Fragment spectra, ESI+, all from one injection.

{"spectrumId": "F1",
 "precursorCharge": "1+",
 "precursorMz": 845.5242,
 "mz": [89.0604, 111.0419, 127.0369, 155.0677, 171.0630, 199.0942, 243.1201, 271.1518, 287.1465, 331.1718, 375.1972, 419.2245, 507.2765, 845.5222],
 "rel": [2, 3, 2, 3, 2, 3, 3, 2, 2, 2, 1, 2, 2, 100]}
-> Likely formula C42H78O15 ([M+Na]+, ion C42H78NaO15+). Estimated probability 0.94. Energy setting: 27.5.
Peak assignments: 89.0604 C4H9O2+; 111.0419 C4H8NaO2+; 127.0369 C4H8NaO3+; 155.0677 C6H12NaO3+; 171.0630 C6H12NaO4+; 199.0942 C8H16NaO4+; 243.1201 C10H20NaO5+; 271.1518 C12H24NaO5+; 287.1465 C12H24NaO6+; 331.1718 C14H28NaO7+; 419.2245 C18H36NaO9+; 507.2765 C22H44NaO11+; 845.5222 C42H78NaO15+ (precursor)
Chance of each structure for C42H78O15 [M+Na]+: Triton X-100.14, CC(C)(C)CC(C)(C)c1ccc(OCCOCCOCCOCCOCCOCCOCCOCCOCCOCCOCCOCCOCCOCCO)cc1 0.41; CCCCCCCCc1ccc(OCCOCCOCCOCCOCCOCCOCCOCCOCCOCCOCCOCCOCCOCCO)cc1 0.16; none of these 0.43

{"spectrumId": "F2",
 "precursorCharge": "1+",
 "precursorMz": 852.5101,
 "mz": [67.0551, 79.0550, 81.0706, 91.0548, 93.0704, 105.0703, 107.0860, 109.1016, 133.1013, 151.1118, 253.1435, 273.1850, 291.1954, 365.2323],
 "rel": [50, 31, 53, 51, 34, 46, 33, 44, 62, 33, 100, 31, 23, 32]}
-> Likely formula C45H70O14 ([M+NH4]+, ion C45H74NO14+). Estimated probability 0.93. Energy setting: 27.5.
Peak assignments: 67.0551 C5H7+; 79.0550 C6H7+; 81.0706 C6H9+; 91.0548 C7H7+; 93.0704 C7H9+; 105.0703 C8H9+; 107.0860 C8H11+; 109.1016 C8H13+; 133.1013 C10H13+; 151.1118 C10H15O+; 253.1435 C14H21O4+; 273.1850 C18H25O2+; 291.1954 C18H27O3+; 365.2323 C21H33O5+

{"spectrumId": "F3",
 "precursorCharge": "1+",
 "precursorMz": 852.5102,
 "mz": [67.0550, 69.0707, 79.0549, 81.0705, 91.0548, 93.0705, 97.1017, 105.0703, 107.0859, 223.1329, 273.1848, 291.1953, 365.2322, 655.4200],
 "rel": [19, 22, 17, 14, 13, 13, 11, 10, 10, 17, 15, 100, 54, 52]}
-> Likely formula C45H70O14 ([M+NH4]+, ion C45H74NO14+). Estimated probability 0.92. Energy setting: 27.5.
Peak assignments: 67.0550 C5H7+; 69.0707 C5H9+; 79.0549 C6H7+; 81.0705 C6H9+; 91.0548 C7H7+; 93.0705 C7H9+; 97.1017 C7H13+; 105.0703 C8H9+; 107.0859 C8H11+; 223.1329 C13H19O3+; 273.1848 C18H25O2+; 291.1953 C18H27O3+; 365.2322 C21H33O5+; 655.4200 C39H59O8+

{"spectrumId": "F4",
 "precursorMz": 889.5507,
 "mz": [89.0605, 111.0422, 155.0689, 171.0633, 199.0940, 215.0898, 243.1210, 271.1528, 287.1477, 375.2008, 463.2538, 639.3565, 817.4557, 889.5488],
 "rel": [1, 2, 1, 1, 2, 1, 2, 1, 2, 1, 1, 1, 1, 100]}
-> Not annotated. Energy setting: 27.5.

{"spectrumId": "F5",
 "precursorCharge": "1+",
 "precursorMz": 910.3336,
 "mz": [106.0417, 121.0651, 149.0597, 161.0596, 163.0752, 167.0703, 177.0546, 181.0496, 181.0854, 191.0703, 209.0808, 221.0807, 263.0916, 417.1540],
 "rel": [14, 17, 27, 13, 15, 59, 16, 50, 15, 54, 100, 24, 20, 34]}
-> Likely formula C42H52O21 ([M+NH4]+, ion C42H56NO21+). Estimated probability 0.95. Energy setting: 27.5.
Peak assignments: 106.0417 C7H6O+•; 121.0651 C8H9O+; 149.0597 C9H9O2+; 161.0596 C10H9O2+; 163.0752 C10H11O2+; 167.0703 C9H11O3+; 177.0546 C10H9O3+; 181.0496 C9H9O4+; 181.0854 C10H13O3+; 191.0703 C11H11O3+; 209.0808 C11H13O4+; 221.0807 C12H13O4+; 263.0916 C14H15O5+; 417.1540 C22H25O8+

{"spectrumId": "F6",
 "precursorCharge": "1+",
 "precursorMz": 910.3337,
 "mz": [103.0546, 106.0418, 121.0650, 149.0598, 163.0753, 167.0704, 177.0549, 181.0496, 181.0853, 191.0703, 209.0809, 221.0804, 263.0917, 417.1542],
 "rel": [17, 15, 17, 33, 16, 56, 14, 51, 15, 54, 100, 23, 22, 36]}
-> Likely formula C42H52O21 ([M+NH4]+, ion C42H56NO21+). Estimated probability 0.95. Energy setting: 27.5.
Peak assignments: 103.0546 C8H7+; 106.0418 C7H6O+•; 121.0650 C8H9O+; 149.0598 C9H9O2+; 163.0753 C10H11O2+; 167.0704 C9H11O3+; 177.0549 C10H9O3+; 181.0496 C9H9O4+; 181.0853 C10H13O3+; 191.0703 C11H11O3+; 209.0809 C11H13O4+; 221.0804 C12H13O4+; 263.0917 C14H15O5+; 417.1542 C22H25O8+

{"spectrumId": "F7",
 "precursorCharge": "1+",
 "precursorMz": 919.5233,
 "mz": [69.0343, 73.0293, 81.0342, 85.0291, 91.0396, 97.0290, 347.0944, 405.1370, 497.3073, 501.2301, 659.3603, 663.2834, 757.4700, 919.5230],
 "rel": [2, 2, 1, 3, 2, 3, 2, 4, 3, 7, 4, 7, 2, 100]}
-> Likely formula C44H80O18 ([M+Na]+, ion C44H80NaO18+). Likely class: Saccharolipids. Estimated probability 0.93. Energy setting: 27.5.
Peak assignments: 69.0343 C4H5O+; 73.0293 C3H5O2+; 81.0342 C5H5O+; 85.0291 C4H5O2+; 91.0396 C3H7O3+; 97.0290 C5H5O2+; 347.0944 C12H20NaO10+; 405.1370 C15H26NaO11+; 497.3073 C25H46NaO8+; 501.2301 C22H38NaO11+; 659.3603 C31H56NaO13+; 663.2834 C28H48NaO16+; 757.4700 C38H70NaO13+; 919.5230 C44H80NaO18+ (precursor)

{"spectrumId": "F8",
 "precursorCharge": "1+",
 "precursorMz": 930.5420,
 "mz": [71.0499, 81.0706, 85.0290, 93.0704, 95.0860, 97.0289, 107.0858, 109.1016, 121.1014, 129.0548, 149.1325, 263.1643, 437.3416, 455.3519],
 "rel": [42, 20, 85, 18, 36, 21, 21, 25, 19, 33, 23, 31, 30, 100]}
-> Likely formula C47H76O17 ([M+NH4]+, ion C47H80NO17+). Likely class: Prenol lipids. Estimated probability 0.98. Energy setting: 27.5.
Peak assignments: 71.0499 C4H7O+; 81.0706 C6H9+; 85.0290 C4H5O2+; 93.0704 C7H9+; 95.0860 C7H11+; 97.0289 C5H5O2+; 107.0858 C8H11+; 109.1016 C8H13+; 121.1014 C9H13+; 129.0548 C6H9O3+; 149.1325 C11H17+; 263.1643 C16H23O3+; 437.3416 C30H45O2+; 455.3519 C30H47O3+

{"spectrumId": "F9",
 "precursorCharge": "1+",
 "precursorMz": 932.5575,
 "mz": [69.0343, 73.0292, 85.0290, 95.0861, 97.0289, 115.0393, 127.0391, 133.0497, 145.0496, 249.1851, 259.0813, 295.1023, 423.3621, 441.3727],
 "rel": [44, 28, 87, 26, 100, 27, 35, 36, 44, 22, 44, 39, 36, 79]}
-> Likely formula C47H78O17 ([M+NH4]+, ion C47H82NO17+). Likely class: Prenol lipids. Estimated probability 0.96. Energy setting: 27.5.
Peak assignments: 69.0343 C4H5O+; 73.0292 C3H5O2+; 85.0290 C4H5O2+; 95.0861 C7H11+; 97.0289 C5H5O2+; 115.0393 C5H7O3+; 127.0391 C6H7O3+; 133.0497 C5H9O4+; 145.0496 C6H9O4+; 249.1851 C16H25O2+; 259.0813 C11H15O7+; 295.1023 C11H19O9+; 423.3621 C30H47O+; 441.3727 C30H49O2+

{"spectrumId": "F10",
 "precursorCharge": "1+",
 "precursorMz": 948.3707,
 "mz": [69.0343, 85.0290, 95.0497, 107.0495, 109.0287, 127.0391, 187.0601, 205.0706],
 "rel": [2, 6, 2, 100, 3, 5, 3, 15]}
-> Likely formula C42H58O23 ([M+NH4]+, ion C42H62NO23+). Estimated probability 0.94. Energy setting: 27.5.
Peak assignments: 85.0290 C4H5O2+; 107.0495 C7H7O+; 127.0391 C6H7O3+; 205.0706 C8H13O6+
Chance of each structure for C42H58O23 [M+NH4]+: Gymnoside III, CC(=O)OCC1OC(OC(CC(=O)OCc2ccc(OC3OC(CO)C(O)C(O)C3O)cc2)(CC(C)C)C(=O)OCc2ccc(OC3OC(CO)C(O)C(O)C3O)cc2)C(O)C(O)C1O 0.18; none of these 0.82

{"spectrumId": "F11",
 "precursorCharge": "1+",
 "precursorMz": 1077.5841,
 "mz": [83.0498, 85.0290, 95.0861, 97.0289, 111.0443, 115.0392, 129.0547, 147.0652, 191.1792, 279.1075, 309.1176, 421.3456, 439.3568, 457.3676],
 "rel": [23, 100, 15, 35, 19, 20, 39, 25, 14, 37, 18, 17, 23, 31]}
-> Formula C53H88O22, ion [M+H]+. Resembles ardisicrenoside A (CC1OC(OC2C(OC3COC(OC4CCC5(C)C(CCC6(C)C5CCC57OCC8(CCC(C)(CO)CC85)C(O)CC67C)C4(C)C)C(OC4OC(CO)C(O)C(O)C4O)C3O)OC(CO)C(O)C2O)C(O)C(O)C1O) but not peak for peak; possibly an isomer. Energy setting: 27.5.
Peak assignments: 83.0498 C5H7O+; 85.0290 C4H5O2+; 97.0289 C5H5O2+; 111.0443 C6H7O2+; 115.0392 C5H7O3+; 129.0547 C6H9O3+; 147.0652 C6H11O4+; 191.1792 C14H23+; 279.1075 C11H19O8+; 309.1176 C12H21O9+; 421.3456 C30H45O+; 439.3568 C30H47O2+; 457.3676 C30H49O3+

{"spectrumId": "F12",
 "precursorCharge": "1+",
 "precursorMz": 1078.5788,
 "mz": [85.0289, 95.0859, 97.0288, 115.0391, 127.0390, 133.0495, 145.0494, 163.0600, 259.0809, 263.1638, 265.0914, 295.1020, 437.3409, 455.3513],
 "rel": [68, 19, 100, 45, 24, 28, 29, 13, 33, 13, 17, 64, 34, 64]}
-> Likely formula C52H84O22 ([M+NH4]+, ion C52H88NO22+). Likely class: Prenol lipids. Estimated probability 0.98. Energy setting: 27.5.
Peak assignments: 85.0289 C4H5O2+; 95.0859 C7H11+; 97.0288 C5H5O2+; 115.0391 C5H7O3+; 127.0390 C6H7O3+; 133.0495 C5H9O4+; 145.0494 C6H9O4+; 163.0600 C6H11O5+; 259.0809 C11H15O7+; 263.1638 C16H23O3+; 265.0914 C10H17O8+; 295.1020 C11H19O9+; 437.3409 C30H45O2+; 455.3513 C30H47O3+

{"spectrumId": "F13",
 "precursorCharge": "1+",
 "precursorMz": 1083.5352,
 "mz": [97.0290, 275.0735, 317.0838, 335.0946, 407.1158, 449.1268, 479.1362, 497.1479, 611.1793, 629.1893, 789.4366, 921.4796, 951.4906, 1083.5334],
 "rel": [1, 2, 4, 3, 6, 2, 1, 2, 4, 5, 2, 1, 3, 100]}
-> Likely formula C52H84O22 ([M+Na]+, ion C52H84NaO22+). Likely class: Prenol lipids. Estimated probability 0.99. Energy setting: 27.5.
Peak assignments: 97.0290 C5H5O2+; 275.0735 C9H16NaO8+; 317.0838 C11H18NaO9+; 335.0946 C11H20NaO10+; 407.1158 C14H24NaO12+; 449.1268 C16H26NaO13+; 479.1362 C17H28NaO14+; 497.1479 C17H30NaO15+; 611.1793 C22H36NaO18+; 629.1893 C22H38NaO19+; 921.4796 C46H74NaO17+; 951.4906 C47H76NaO18+; 1083.5334 C52H84NaO22+ (precursor)
Chance of each structure for C52H84O22 [M+Na]+: Ardisiacrispin A, CC1(C=O)CCC23COC4(CCC5C6(C)CCC(OC7OCC(OC8OC(CO)C(O)C(O)C8OC8OCC(O)C(O)C8O)C(O)C7OC7OC(CO)C(O)C(O)C7O)C(C)(C)C6CCC5(C)C4(C)CC2O)C3C1 0.30; CC1(C=O)CC(O)C23CCC4(C)C5(C)CCC6C(C)(C)C(OC7OCC(OC8OC(CO)C(O)C(O)C8OC8OCC(O)C(O)C8O)C(O)C7OC7OC(CO)C(O)C(O)C7O)CCC6(C)C5CCC4(OC2)C3C1 0.10; CC1(C)CCC23COC4(C=CC5C6(C)CCC(OC7OCC(OC8OC(CO)C(O)C(O)C8OC8OCC(O)C(O)C8O)C(O)C7OC7OC(CO)C(O)C(O)C7O)C(C)(CO)C6CCC5(C)C4(C)CC2O)C3C1 0.07; CC1(C)CCC23C(=O)OC4(CCC5C6(C)CCC(OC7OCC(OC8OC(CO)C(O)C(O)C8OC8OCC(O)C(O)C8O)C(O)C7OC7OC(CO)C(O)C(O)C7O)C(C)(C)C6CCC5(C)C4(C)CC2O)C3C1 0.05; CC1(C=O)CCC2(CO)C(O)CC3(C)C(=CCC4C5(C)CCC(OC6OCC(OC7OC(CO)C(O)C(O)C7OC7OCC(O)C(O)C7O)C(O)C6OC6OC(CO)C(O)C(O)C6O)C(C)(C)C5CCC43C)C2C1 0.05; none of these 0.43

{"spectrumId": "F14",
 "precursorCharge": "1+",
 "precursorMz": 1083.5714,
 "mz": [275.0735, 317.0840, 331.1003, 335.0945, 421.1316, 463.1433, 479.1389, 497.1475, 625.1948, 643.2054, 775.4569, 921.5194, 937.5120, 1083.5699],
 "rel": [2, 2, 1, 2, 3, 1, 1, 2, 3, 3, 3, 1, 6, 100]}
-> Likely formula C53H88O21 ([M+Na]+, ion C53H88NaO21+). Estimated probability 0.98. Energy setting: 27.5.
Peak assignments: 275.0735 C9H16NaO8+; 317.0840 C11H18NaO9+; 331.1003 C12H20NaO9+; 335.0945 C11H20NaO10+; 421.1316 C15H26NaO12+; 497.1475 C17H30NaO15+; 625.1948 C23H38NaO18+; 643.2054 C23H40NaO19+; 921.5194 C47H78NaO16+; 937.5120 C47H78NaO17+; 1083.5699 C53H88NaO21+ (precursor)
Chance of each structure for C53H88O21 [M+Na]+: CC1OC(OC2C(OC3COC(OC4CCC5(C)C(CCC6(C)C5CCC57OCC8(CCC(C)(C)CC85)C(O)CC67C)C4(C)C)C(OC4OC(CO)C(O)C(O)C4O)C3O)OC(CO)C(O)C2O)C(O)C(O)C1O 0.13; none of these 0.87

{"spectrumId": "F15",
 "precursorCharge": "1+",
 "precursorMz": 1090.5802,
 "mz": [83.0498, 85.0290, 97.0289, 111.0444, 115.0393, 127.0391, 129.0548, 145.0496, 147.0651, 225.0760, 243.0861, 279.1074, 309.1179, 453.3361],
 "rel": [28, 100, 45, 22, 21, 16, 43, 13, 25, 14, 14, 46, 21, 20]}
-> Level 3: related to the [M+NH4]+ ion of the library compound, C=C1CCC2(C(=O)OC3OC(CO)C(O)C(O)C3O)CCC3(C)C(=CCC4C5(C)CCC(OC6OC(CO)C(OC7OC(C)C(O)C(O)C7O)C(OC7OCC(O)C(O)C7O)C6O)C(C)(C)C5CCC43C)C2C1, with +CH2O (+30.0106 Da). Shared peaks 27, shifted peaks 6. Ion C53H88NO22+, neutral C53H84O22. The formula is firmer than the structure. Energy setting: 27.5.
Peak assignments: 83.0498 C5H7O+; 85.0290 C4H5O2+; 97.0289 C5H5O2+; 111.0444 C6H7O2+; 115.0393 C5H7O3+; 127.0391 C6H7O3+; 129.0548 C6H9O3+; 145.0496 C6H9O4+; 147.0651 C6H11O4+; 225.0760 C11H13O5+; 243.0861 C11H15O6+; 279.1074 C11H19O8+; 309.1179 C12H21O9+; 453.3361 C30H45O3+

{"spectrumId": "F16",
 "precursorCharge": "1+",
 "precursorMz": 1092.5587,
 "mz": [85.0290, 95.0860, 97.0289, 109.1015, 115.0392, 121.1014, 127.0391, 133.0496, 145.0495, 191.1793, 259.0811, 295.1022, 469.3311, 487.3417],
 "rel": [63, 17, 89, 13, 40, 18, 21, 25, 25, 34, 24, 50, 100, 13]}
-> Likely formula C52H82O23 ([M+NH4]+, ion C52H86NO23+). Estimated probability 0.91. Energy setting: 27.5.
Peak assignments: 85.0290 C4H5O2+; 95.0860 C7H11+; 97.0289 C5H5O2+; 109.1015 C8H13+; 115.0392 C5H7O3+; 121.1014 C9H13+; 127.0391 C6H7O3+; 133.0496 C5H9O4+; 145.0495 C6H9O4+; 191.1793 C14H23+; 259.0811 C11H15O7+; 295.1022 C11H19O9+; 469.3311 C30H45O4+; 487.3417 C30H47O5+
Chance of each structure for C52H82O23 [M+NH4]+: CC1(C=O)CCC23C(=O)OC4(CCC5C6(C)CCC(OC7OCC(OC8OC(CO)C(O)C(O)C8OC8OCC(O)C(O)C8O)C(O)C7OC7OC(CO)C(O)C(O)C7O)C(C)(C)C6CCC5(C)C4(C)CC2O)C3C1 0.20; none of these 0.80

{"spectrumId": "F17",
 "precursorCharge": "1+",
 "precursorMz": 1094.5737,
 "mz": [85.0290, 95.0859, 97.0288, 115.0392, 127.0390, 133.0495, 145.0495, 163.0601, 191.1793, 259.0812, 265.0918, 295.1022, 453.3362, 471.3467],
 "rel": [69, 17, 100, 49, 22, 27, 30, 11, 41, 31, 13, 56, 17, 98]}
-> Likely formula C52H84O23 ([M+NH4]+, ion C52H88NO23+). Likely class: Prenol lipids. Estimated probability 0.99. Energy setting: 27.5.
Peak assignments: 85.0290 C4H5O2+; 95.0859 C7H11+; 97.0288 C5H5O2+; 115.0392 C5H7O3+; 127.0390 C6H7O3+; 133.0495 C5H9O4+; 145.0495 C6H9O4+; 163.0601 C6H11O5+; 191.1793 C14H23+; 259.0812 C11H15O7+; 265.0918 C10H17O8+; 295.1022 C11H19O9+; 453.3362 C30H45O3+; 471.3467 C30H47O4+

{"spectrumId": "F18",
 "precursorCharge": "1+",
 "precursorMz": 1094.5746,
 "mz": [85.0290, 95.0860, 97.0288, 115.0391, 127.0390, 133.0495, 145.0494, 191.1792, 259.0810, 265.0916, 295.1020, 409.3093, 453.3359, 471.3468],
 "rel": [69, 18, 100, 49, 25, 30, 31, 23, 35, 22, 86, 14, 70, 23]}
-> Likely formula C52H84O23 ([M+NH4]+, ion C52H88NO23+). Estimated probability 0.99. Energy setting: 27.5.
Peak assignments: 85.0290 C4H5O2+; 95.0860 C7H11+; 97.0288 C5H5O2+; 115.0391 C5H7O3+; 127.0390 C6H7O3+; 133.0495 C5H9O4+; 145.0494 C6H9O4+; 191.1792 C14H23+; 259.0810 C11H15O7+; 265.0916 C10H17O8+; 295.1020 C11H19O9+; 409.3093 C28H41O2+; 453.3359 C30H45O3+; 471.3468 C30H47O4+

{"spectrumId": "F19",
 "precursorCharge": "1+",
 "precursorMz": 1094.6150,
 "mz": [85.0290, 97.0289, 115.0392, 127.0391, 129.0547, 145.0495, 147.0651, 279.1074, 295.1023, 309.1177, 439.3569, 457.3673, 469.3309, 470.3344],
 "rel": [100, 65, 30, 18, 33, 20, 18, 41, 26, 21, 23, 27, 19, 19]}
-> Level 3: C53H88O22 | [M+NH4]+ | ardisicrenoside A or isomer | CC1OC(OC2C(OC3COC(OC4CCC5(C)C(CCC6(C)C5CCC57OCC8(CCC(C)(CO)CC85)C(O)CC67C)C4(C)C)C(OC4OC(CO)C(O)C(O)C4O)C3O)OC(CO)C(O)C2O)C(O)C(O)C1O. Energy setting: 27.5.
Peak assignments: 85.0290 C4H5O2+; 97.0289 C5H5O2+; 115.0392 C5H7O3+; 127.0391 C6H7O3+; 129.0547 C6H9O3+; 145.0495 C6H9O4+; 147.0651 C6H11O4+; 279.1074 C11H19O8+; 295.1023 C11H19O9+; 309.1177 C12H21O9+; 439.3569 C30H47O2+; 457.3673 C30H49O3+

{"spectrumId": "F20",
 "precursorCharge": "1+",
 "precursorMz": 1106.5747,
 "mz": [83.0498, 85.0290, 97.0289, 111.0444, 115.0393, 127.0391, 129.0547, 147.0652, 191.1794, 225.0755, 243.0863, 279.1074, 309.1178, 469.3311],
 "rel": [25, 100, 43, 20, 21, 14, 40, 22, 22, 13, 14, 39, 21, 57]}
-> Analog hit: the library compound | C=C1CCC2(C(=O)OC3OC(CO)C(O)C(O)C3O)CCC3(C)C(=CCC4C5(C)CCC(OC6OC(CO)C(OC7OC(C)C(O)C(O)C7O)C(OC7OCC(O)C(O)C7O)C6O)C(C)(C)C5CCC43C)C2C1 | [M+NH4]+ | delta +46.0055 | +CH2O2. 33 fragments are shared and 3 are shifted. Ion C53H88NO23+, neutral C53H84O23. Treat the relationship as a lead only. Energy setting: 27.5.
Peak assignments: 83.0498 C5H7O+; 85.0290 C4H5O2+; 97.0289 C5H5O2+; 111.0444 C6H7O2+; 115.0393 C5H7O3+; 127.0391 C6H7O3+; 129.0547 C6H9O3+; 147.0652 C6H11O4+; 191.1794 C14H23+; 225.0755 C11H13O5+; 243.0863 C11H15O6+; 279.1074 C11H19O8+; 309.1178 C12H21O9+; 469.3311 C30H45O4+

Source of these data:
Organism listed for the study: Ardisia japonica
Instrument: Q Exactive
Project: Reference metabolome of Ardisia japonica, several tissues, redundant spectra removed
